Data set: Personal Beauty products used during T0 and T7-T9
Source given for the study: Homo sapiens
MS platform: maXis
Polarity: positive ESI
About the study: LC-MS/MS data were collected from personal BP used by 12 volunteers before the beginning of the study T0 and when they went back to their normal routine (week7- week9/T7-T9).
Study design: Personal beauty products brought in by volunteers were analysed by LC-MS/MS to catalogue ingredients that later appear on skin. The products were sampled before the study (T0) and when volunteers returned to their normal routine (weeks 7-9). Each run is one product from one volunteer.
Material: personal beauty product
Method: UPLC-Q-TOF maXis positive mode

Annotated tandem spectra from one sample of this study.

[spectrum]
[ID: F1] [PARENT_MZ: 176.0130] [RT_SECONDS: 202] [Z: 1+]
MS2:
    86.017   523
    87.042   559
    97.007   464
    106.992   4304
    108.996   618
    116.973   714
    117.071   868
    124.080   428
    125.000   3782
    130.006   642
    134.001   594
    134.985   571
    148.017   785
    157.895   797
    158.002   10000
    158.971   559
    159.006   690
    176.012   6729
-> Best formula C4H5N3O3S as [M+H]+; not identified further.
Annotated peaks: 130.006 C3H4N3OS+ loss of CH2O2; 134.985 C2H3N2O3S+ loss of C2H3N; 148.017 C3H6N3O2S+ loss of CO; 158.002 C4H4N3O2S+ loss of H2O; 176.012 C4H6N3O3S+ precursor

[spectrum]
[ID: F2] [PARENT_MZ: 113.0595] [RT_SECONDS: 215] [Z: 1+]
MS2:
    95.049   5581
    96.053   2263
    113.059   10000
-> Likely formula C6H8O2 ([M+H]+, ion C6H9O2+). (p = 0.96).
Annotated peaks: 95.049 C6H7O+ loss of H2O; 113.059 C6H9O2+ precursor
Candidates for C6H8O2 [M+H]+, with the chance of each: 0.16 2-Hydroxy-3-methyl-2-cyclopenten-1-one, CC1=C(O)C(=O)CC1; 0.11 1,2-Cyclohexanedione, O=C1CCCCC1=O; 0.06 Parasorbic acid, CC1CC=CC(=O)O1; 0.04 3-hydroxycyclohex-2-enone, O=C1C=C(O)CCC1; 0.63 not listed

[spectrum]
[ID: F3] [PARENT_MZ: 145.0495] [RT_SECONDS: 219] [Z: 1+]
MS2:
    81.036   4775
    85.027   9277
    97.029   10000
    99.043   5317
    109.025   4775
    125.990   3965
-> Composition C6H9O4+; not identified further. (p = 1.00).
Annotated peaks: 85.027 C4H5O2+ loss of C2H4O2; 97.029 C5H5O2+ loss of CH4O2; 99.043 C5H7O2+ loss of CH2O2
